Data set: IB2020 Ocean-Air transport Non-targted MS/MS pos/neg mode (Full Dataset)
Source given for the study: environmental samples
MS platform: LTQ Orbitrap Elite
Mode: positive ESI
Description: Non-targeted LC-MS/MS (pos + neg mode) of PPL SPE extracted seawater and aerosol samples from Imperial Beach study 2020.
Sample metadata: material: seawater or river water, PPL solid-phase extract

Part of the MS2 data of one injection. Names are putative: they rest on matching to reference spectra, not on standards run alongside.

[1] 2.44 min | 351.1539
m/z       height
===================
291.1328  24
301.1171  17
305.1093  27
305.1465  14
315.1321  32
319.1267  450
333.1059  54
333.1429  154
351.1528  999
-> Best ion formula, uncertain: C17H23N2O6+. Confidence 0.85.
Fragment ions: 351.1528 C17H23N2O6+ (precursor); 333.1429 C17H21N2O5+; 319.1267 C16H19N2O5+; 315.1321 C17H19N2O4+; 291.1328 C15H19N2O4+

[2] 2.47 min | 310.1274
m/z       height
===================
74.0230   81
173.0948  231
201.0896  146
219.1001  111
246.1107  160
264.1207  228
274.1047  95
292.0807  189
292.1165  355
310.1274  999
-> Ion formula C15H20NO6+; adduct and structure open. Confidence 0.90.
Fragment ions: 310.1274 C15H20NO6+ (precursor); 292.1165 C15H18NO5+; 274.1047 C15H16NO4+; 264.1207 C14H18NO4+; 246.1107 C14H16NO3+; 219.1001 C13H15O3+; 201.0896 C13H13O2+; 173.0948 C12H13O+; 74.0230 C2H4NO2+

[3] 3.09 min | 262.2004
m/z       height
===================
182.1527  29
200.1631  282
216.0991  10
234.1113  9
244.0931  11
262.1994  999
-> C13H28NO4+; most likely C13H27NO4 as [M+H]+. No structure assigned. Confidence 0.97.
Fragment ions: 262.1994 C13H28NO4+ (precursor); 200.1631 C11H22NO2+; 182.1527 C11H20NO+
Candidates for C13H27NO4 [M+H]+, with the chance of each: O=C(CCCCCCCCO)NCCOCCO (in silico), p=0.15; not listed, p=0.85

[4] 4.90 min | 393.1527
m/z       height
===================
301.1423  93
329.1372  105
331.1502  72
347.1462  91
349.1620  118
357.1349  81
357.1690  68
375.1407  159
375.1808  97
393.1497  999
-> Ion formula C20H25O8+; adduct and structure open. Confidence 0.95.
Fragment ions: 393.1497 C20H25O8+ (precursor); 375.1407 C20H23O7+; 349.1620 C19H25O6+; 347.1462 C19H23O6+; 301.1423 C18H21O4+

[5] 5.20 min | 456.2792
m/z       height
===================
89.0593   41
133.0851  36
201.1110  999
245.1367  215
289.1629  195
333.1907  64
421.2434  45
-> C20H42NO10+; most likely C20H38O10 as [M+NH4]+. No structure assigned. Confidence 0.97.
Fragment ions: 245.1367 C12H21O5+; 201.1110 C10H17O4+; 89.0593 C4H9O2+
Candidates for C20H38O10 [M+NH4]+, with the chance of each: O=C(O)CCCCCCC(=O)OCCOCCOCCOCCOCCOCCO (in silico), p=0.18; not listed, p=0.82

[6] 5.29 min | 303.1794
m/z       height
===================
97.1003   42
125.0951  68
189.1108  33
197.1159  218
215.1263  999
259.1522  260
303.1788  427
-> Ion formula C15H27O6+; adduct and structure open. Confidence 0.96.
Fragment ions: 303.1788 C15H27O6+ (precursor); 259.1522 C13H23O5+; 215.1263 C11H19O4+; 197.1159 C11H17O3+; 125.0951 C8H13O+; 97.1003 C7H13+

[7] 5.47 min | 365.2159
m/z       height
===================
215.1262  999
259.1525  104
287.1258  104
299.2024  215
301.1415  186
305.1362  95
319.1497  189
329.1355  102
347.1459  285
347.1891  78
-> C17H33O8+; most likely C17H32O8 as [M+H]+. No structure assigned. Confidence 0.92.
Fragment ions: 259.1525 C13H23O5+; 215.1262 C11H19O4+
Candidates for C17H32O8 [M+H]+, with the chance of each: bis[2-(2-hydroxyethoxy)ethyl] nonanedioate, O=C(CCCCCCCC(=O)OCCOCCO)OCCOCCO, p=0.15; O=C(O)CCCCCCCC(=O)OCCOCCOCCOCCO (in silico), p=0.07; not listed, p=0.78

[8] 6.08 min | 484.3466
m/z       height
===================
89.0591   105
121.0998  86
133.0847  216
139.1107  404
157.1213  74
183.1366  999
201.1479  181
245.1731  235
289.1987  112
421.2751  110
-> C23H50NO9+; most likely C23H46O9 as [M+NH4]+. No structure assigned. Confidence 0.93.
Fragment ions: 421.2751 C21H41O8+; 245.1731 C13H25O4+; 201.1479 C11H21O3+; 183.1366 C11H19O2+; 157.1213 C9H17O2+; 139.1107 C9H15O+; 133.0847 C6H13O3+; 121.0998 C9H13+; 89.0591 C4H9O2+

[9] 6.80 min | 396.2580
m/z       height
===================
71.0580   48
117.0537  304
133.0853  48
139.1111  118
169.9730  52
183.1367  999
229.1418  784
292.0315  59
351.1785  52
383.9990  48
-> C18H38NO8+; most likely C18H34O8 as [M+NH4]+. No structure assigned. Confidence 0.95.
Fragment ions: 183.1367 C11H19O2+; 139.1111 C9H15O+; 133.0853 C6H13O3+; 117.0537 C5H9O3+
Candidates for C18H34O8 [M+NH4]+, with the chance of each: O=C(O)CCCCCCCCC(=O)OCCOCCOCCOCCO, p=0.43; bis[2-(2-hydroxyethoxy)ethyl] decanedioate, O=C(CCCCCCCCC(=O)OCCOCCO)OCCOCCO, p=0.14; not listed, p=0.43

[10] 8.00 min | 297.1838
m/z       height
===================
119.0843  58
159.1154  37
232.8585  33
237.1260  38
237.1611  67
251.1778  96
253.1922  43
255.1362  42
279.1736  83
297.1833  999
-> Ion formula C20H25O2+; adduct and structure open. Likely class: Prenol lipids. Confidence 1.00.
Fragment ions: 297.1833 C20H25O2+ (precursor); 255.1362 C17H19O2+; 251.1778 C19H23+; 237.1260 C17H17O+; 159.1154 C12H15+; 119.0843 C9H11+
Candidates for C20H26O3 [M+H-H2O]+, with the chance of each: 4-Oxoretinoic acid, CC(C=CC1=C(C)C(=O)CCC1(C)C)=CC=CC(C)=CC(=O)O, p=0.41; not listed, p=0.59

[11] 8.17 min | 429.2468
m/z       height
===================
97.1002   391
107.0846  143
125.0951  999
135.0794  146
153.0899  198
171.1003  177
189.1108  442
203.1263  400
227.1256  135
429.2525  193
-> Ion formula C22H37O8+; adduct and structure open. Confidence 1.00.
Fragment ions: 227.1256 C12H19O4+; 203.1263 C10H19O4+; 189.1108 C9H17O4+; 171.1003 C9H15O3+; 153.0899 C9H13O2+; 135.0794 C9H11O+; 125.0951 C8H13O+; 107.0846 C8H11+; 97.1002 C7H13+

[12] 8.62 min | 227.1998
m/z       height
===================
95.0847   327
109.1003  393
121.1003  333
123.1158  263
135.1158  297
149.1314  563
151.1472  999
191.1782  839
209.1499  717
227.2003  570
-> C14H27O2+; most likely C14H26O2 as [M+H]+. No structure assigned. Confidence 0.92.
Fragment ions: 227.2003 C14H27O2+ (precursor); 191.1782 C14H23+; 151.1472 C11H19+; 149.1314 C11H17+; 123.1158 C9H15+; 121.1003 C9H13+; 109.1003 C8H13+; 95.0847 C7H11+

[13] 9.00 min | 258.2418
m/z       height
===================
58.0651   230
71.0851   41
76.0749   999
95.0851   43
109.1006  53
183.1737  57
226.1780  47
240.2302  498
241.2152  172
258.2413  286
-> [M+H]+, C15H31NO2, CCCCCCCCCCCC(=O)NCC(C)O, Lauric isopropanolamide [level 2] Chain isomers are possible.
Fragment ions: 258.2413 C15H32NO2+ (precursor); 241.2152 C15H29O2+; 240.2302 C15H30NO+; 183.1737 C12H23O+; 109.1006 C8H13+; 95.0851 C7H11+; 76.0749 C3H10NO+; 71.0851 C5H11+; 58.0651 C3H8N+

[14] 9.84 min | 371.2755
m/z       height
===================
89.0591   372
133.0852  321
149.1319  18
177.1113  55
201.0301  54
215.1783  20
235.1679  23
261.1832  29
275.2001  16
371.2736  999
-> C19H40NaO5+; most likely C19H40O5 as [M+Na]+. No structure assigned. Likely class: Organooxygen compounds. Another ion of the same compound would help confirm this. Confidence 0.92.
Fragment ions: 371.2736 C19H40NaO5+ (precursor); 215.1783 C16H23+; 149.1319 C11H17+
